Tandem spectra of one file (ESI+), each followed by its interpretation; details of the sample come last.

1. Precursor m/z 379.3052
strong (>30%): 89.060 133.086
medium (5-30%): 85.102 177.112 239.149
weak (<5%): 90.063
Composition C20H43O6+; not identified further. Estimated probability 1.00. Retention time: 316 s.
Annotated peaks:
  239.149 = C10H23O6+ (loss of C10H20)
  177.112 = C8H17O4+
  133.086 = C6H13O3+
  89.060 = C4H9O2+
  85.102 = C6H13+

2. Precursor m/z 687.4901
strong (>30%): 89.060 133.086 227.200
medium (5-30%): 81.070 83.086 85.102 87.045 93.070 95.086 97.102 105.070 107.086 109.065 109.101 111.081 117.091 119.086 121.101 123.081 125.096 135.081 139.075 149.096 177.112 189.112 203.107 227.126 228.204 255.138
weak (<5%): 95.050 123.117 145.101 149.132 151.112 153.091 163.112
Composition C34H71O13+; not identified further. This ion alone may not settle the call. Estimated probability 0.94. Retention time: 312 s.
Annotated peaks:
  255.138 = C17H19O2+
  227.200 = C14H27O2+
  203.107 = C13H15O2+
  189.112 = C9H17O4+
  177.112 = C8H17O4+
  163.112 = C11H15O+
  153.091 = C9H13O2+
  151.112 = C10H15O+
  149.132 = C11H17+
  149.096 = C10H13O+
  145.101 = C11H13+
  139.075 = C8H11O2+
  133.086 = C6H13O3+
  123.117 = C9H15+
  121.101 = C9H13+
  119.086 = C9H11+
  117.091 = C6H13O2+
  111.081 = C7H11O+
  109.101 = C8H13+
  109.065 = C7H9O+
  107.086 = C8H11+
  105.070 = C8H9+
  97.102 = C7H13+
  95.086 = C7H11+
  95.050 = C6H7O+
  93.070 = C7H9+
  89.060 = C4H9O2+
  87.045 = C4H7O2+
  85.102 = C6H13+
  83.086 = C6H11+
  81.070 = C6H9+

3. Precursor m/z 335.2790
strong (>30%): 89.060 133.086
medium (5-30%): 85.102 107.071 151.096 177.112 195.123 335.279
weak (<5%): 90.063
Composition C18H39O5+; not identified further. Likely class: Organooxygen compounds. Estimated probability 1.00. Retention time: 316 s.
Annotated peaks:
  335.279 = precursor
  195.123 = C8H19O5+ (loss of C10H20)
  151.096 = C6H15O4+ (loss of C12H24O)
  107.071 = C4H11O3+
  85.102 = C6H13+

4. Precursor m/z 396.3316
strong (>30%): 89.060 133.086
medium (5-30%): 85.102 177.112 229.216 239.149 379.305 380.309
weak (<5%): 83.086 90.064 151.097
Ion C20H46NO6+, likely [M+NH4]+ of C20H42O6; structure open. Likely class: Organooxygen compounds. Estimated probability 0.97. Retention time: 316 s.
Candidates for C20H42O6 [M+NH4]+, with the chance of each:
  2-[2-[2-[2-(2-decoxyethoxy)ethoxy]ethoxy]ethoxy]ethanol, CCCCCCCCCCOCCOCCOCCOCCOCCO, p=52%
  CCCCC(C)CCCCOCCOCCOCCOCCOCCO, p=6%
  CCCCCCC(C)CCOCCOCCOCCOCCOCCO, p=5%
  CC(C)CCCCCCCOCCOCCOCCOCCOCCO, p=4%
  CCCCCC(C)CCCOCCOCCOCCOCCOCCO, p=4%
  something else, p=29%
Annotated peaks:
  379.305 = C20H43O6+ (loss of NH3)
  239.149 = C10H23O6+ (loss of C10H23N)
  177.112 = C8H17O4+
  151.097 = C6H15O4+
  133.086 = C6H13O3+
  89.060 = C4H9O2+
  85.102 = C6H13+
  83.086 = C6H11+

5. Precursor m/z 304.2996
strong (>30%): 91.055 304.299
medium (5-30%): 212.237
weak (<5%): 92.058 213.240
Benzododecinium, CCCCCCCCCCCC[N+](C)(C)Cc1ccccc1 or a close isomer (C21H38N, [M]+). Estimated probability 0.97. Retention time: 313 s.
Candidates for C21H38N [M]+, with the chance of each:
  Benzododecinium, CCCCCCCCCCCC[N+](C)(C)Cc1ccccc1, p=97%
  something else, p=3%
Annotated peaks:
  304.299 = precursor
  212.237 = C14H30N+ (loss of C7H8)
  91.055 = C7H7+

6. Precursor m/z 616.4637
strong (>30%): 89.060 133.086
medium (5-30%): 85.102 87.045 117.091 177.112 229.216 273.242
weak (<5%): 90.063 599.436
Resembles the [M+NH4]+ spectrum of Polidocanol (CCCCCCCCCCCCOCCOCCOCCOCCOCCOCCOCCOCCOCCO, m/z 600.4681); the precursor differs by +O. (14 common, 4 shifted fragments) Formula C30H62O11, [M+NH4]+. The link is tentative. Retention time: 313 s.
Annotated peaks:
  599.436 = C30H63O11+ (loss of NH3)
  273.242 = C16H33O3+
  229.216 = C14H29O2+
  177.112 = C8H17O4+
  133.086 = C6H13O3+
  117.091 = C6H13O2+
  89.060 = C4H9O2+
  87.045 = C4H7O2+
  85.102 = C6H13+

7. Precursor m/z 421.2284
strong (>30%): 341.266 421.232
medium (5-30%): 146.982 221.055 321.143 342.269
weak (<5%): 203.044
Unknown. Retention time: 319 s.

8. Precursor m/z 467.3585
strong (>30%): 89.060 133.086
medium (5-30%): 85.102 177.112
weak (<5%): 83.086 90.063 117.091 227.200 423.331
Ion C24H51O8+, likely [M+H]+ of C24H50O8; structure open. Likely class: Organooxygen compounds. Estimated probability 0.98. Retention time: 314 s.
Candidates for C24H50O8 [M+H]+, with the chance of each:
  CCCCCCCCCCOCCOCCOCCOCCOCCOCCOCCO, p=47%
  something else, p=53%
Annotated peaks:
  423.331 = C22H47O7+ (loss of C2H4O)
  227.200 = C14H27O2+
  177.112 = C8H17O4+
  133.086 = C6H13O3+
  117.091 = C6H13O2+
  89.060 = C4H9O2+
  85.102 = C6H13+
  83.086 = C6H11+

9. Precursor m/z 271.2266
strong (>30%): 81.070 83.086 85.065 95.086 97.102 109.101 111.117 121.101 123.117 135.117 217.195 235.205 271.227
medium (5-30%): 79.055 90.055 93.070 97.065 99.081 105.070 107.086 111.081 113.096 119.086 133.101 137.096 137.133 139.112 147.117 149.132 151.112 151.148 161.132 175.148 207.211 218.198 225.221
Ion C16H31O3+, likely [M+H]+ of C16H30O3; structure open. Estimated probability 0.93. Retention time: 315 s.
Annotated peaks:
  271.227 = precursor
  235.205 = C16H27O+ (loss of 2 H2O)
  225.221 = C15H29O+ (loss of CH2O2)
  217.195 = C16H25+ (loss of 3 H2O)
  207.211 = C15H27+ (loss of CH2O2 + H2O)
  175.148 = C13H19+ (loss of C3H12O3)
  151.148 = C11H19+ (loss of C5H12O3)
  149.132 = C11H17+ (loss of C5H14O3)
  147.117 = C11H15+ (loss of C5H16O3)
  139.112 = C9H15O+ (loss of C7H16O2)
  137.133 = C10H17+ (loss of C6H14O3)
  137.096 = C9H13O+ (loss of C7H18O2)
  135.117 = C10H15+ (loss of C6H16O3)
  133.101 = C10H13+ (loss of C6H18O3)
  123.117 = C9H15+ (loss of C7H16O3)
  121.101 = C9H13+ (loss of C7H18O3)
  119.086 = C9H11+ (loss of C7H20O3)
  113.096 = C7H13O+ (loss of C9H18O2)
  111.117 = C8H15+ (loss of C8H16O3)
  111.081 = C7H11O+ (loss of C9H20O2)
  109.101 = C8H13+ (loss of C8H18O3)
  107.086 = C8H11+ (loss of C8H20O3)
  105.070 = C8H9+ (loss of C8H22O3)
  99.081 = C6H11O+ (loss of C10H20O2)
  97.102 = C7H13+ (loss of C9H18O3)
  97.065 = C6H9O+ (loss of C10H22O2)
  95.086 = C7H11+ (loss of C9H20O3)
  93.070 = C7H9+ (loss of C9H22O3)
  85.065 = C5H9O+ (loss of C11H22O2)
  83.086 = C6H11+ (loss of C10H20O3)
  81.070 = C6H9+ (loss of C10H22O3)
  79.055 = C6H7+ (loss of C10H24O3)

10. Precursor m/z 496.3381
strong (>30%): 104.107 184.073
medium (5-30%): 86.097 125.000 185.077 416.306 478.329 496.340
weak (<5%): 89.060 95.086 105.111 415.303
LPC 16:0, C24H50NO7P, [M+H]+; lysophosphatidylcholine by its class-specific fragments. Retention time: 310 s.
Annotated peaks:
  496.340 = precursor
  478.329 = C24H49NO6P+ (loss of H2O)
  184.073 = C5H15NO4P+
  125.000 = C2H6O4P+
  104.107 = C5H14NO+
  95.086 = C7H11+
  86.097 = C5H12N+

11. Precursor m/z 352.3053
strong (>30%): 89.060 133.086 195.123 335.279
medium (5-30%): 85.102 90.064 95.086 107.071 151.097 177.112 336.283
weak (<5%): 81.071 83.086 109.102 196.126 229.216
Ion C18H42NO5+, likely [M+NH4]+ of C18H38O5; structure open. Estimated probability 0.97. Retention time: 316 s.
Candidates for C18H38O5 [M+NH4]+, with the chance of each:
  2-[2-[2-(2-decoxyethoxy)ethoxy]ethoxy]ethanol, CCCCCCCCCCOCCOCCOCCOCCO, p=37%
  2-[2-[2-[2-(8-methylnonoxy)ethoxy]ethoxy]ethoxy]ethanol, CC(C)CCCCCCCOCCOCCOCCOCCO, p=5%
  something else, p=58%
Annotated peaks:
  335.279 = C18H39O5+ (loss of NH3)
  195.123 = C8H19O5+ (loss of C10H23N)
  151.097 = C6H15O4+
  109.102 = C8H13+
  107.071 = C4H11O3+
  95.086 = C7H11+
  85.102 = C6H13+
  83.086 = C6H11+
  81.071 = C6H9+

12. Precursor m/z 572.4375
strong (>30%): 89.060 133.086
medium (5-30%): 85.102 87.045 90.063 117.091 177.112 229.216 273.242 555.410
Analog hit: Polidocanol | CCCCCCCCCCCCOCCOCCOCCOCCOCCOCCOCCOCCOCCO | [M+NH4]+ | delta -28.0313 | -C2H4. 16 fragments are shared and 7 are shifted. That gives C28H58O10 ([M+NH4]+). Likely change: C2H4 fewer (chain two carbons shorter). The formula is firmer than the structure. Retention time: 313 s.
Annotated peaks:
  555.410 = C28H59O10+ (loss of NH3)
  273.242 = C16H33O3+
  229.216 = C14H29O2+
  177.112 = C8H17O4+
  133.086 = C6H13O3+
  117.091 = C6H13O2+
  89.060 = C4H9O2+
  87.045 = C4H7O2+
  85.102 = C6H13+

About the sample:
Listed for the study as a whole: Homo sapiens, environmental samples
Instrument: Orbitrap (Q-Exactive)
Study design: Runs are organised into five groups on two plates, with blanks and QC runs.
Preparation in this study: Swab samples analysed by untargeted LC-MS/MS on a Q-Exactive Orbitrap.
Material: swab
Repository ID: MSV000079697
